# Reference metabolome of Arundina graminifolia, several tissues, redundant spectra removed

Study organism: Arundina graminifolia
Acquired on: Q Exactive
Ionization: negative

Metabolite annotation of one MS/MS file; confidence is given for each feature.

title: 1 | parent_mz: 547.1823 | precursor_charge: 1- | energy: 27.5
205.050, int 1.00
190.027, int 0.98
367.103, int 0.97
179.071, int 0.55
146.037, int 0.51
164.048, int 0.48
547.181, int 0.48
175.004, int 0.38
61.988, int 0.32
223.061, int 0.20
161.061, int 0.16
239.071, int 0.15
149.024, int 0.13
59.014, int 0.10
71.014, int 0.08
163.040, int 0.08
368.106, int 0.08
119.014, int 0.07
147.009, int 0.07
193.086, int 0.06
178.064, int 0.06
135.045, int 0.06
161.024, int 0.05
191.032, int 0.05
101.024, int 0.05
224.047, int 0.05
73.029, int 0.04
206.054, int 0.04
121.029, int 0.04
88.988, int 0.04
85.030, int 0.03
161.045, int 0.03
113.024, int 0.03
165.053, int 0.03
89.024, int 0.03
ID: The ion is C27H31O12-.
Peaks: 547.181 C27H31O12- precursor; 239.071 C15H11O3-; 205.050 C11H9O4-; 190.027 C10H6O4-•; 179.071 C10H11O3-; 164.048 C9H8O3-•; 163.040 C9H7O3-; 161.061 C10H9O2-; 161.024 C9H5O3-; 149.024 C8H5O3-; 146.037 C9H6O2-•; 135.045 C8H7O2-; 101.024 C4H5O3-; 73.029 C3H5O2-; 71.014 C3H3O2-; 59.014 C2H3O2-

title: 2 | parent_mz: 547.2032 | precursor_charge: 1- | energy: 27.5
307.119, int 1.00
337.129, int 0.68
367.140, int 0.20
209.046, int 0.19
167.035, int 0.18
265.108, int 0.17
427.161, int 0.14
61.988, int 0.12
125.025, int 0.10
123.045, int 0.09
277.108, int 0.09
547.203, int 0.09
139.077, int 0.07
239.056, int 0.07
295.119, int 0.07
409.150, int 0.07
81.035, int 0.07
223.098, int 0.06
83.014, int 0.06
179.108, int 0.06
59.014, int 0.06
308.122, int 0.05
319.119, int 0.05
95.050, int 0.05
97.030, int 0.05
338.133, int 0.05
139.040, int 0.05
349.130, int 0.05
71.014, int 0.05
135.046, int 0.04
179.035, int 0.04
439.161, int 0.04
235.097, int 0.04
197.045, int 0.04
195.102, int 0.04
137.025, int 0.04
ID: The ion is C24H35O14-.
Peaks: 547.203 C24H35O14- precursor; 439.161 C21H27O10-; 427.161 C20H27O10-; 367.140 C18H23O8-; 349.130 C18H21O7-; 337.129 C17H21O7-; 319.119 C17H19O6-; 307.119 C16H19O6-; 295.119 C15H19O6-; 277.108 C15H17O5-; 239.056 C11H11O6-; 235.097 C13H15O4-; 223.098 C12H15O4-; 209.046 C10H9O5-; 179.108 C11H15O2-; 179.035 C9H7O4-; 167.035 C8H7O4-; 139.077 C8H11O2-; 139.040 C7H7O3-; 135.046 C8H7O2-; 125.025 C6H5O3-; 123.045 C7H7O2-; 97.030 C5H5O2-; 95.050 C6H7O-; 83.014 C4H3O2-; 81.035 C5H5O-; 71.014 C3H3O2-; 59.014 C2H3O2-

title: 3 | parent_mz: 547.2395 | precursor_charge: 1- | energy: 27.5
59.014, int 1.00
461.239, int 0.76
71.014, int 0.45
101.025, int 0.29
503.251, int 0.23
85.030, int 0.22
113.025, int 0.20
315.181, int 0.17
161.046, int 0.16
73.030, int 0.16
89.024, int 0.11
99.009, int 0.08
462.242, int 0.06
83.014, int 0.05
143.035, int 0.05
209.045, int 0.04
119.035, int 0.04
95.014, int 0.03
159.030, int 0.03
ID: C25H39O13-; most likely C25H40O13 as [M-H]-. No structure assigned.
Peaks: 503.251 C24H39O11-; 461.239 C22H37O10-; 209.045 C10H9O5-; 161.046 C6H9O5-; 143.035 C6H7O4-; 113.025 C5H5O3-; 101.025 C4H5O3-; 99.009 C4H3O3-; 89.024 C3H5O3-; 85.030 C4H5O2-; 83.014 C4H3O2-; 73.030 C3H5O2-; 71.014 C3H3O2-; 59.014 C2H3O2-
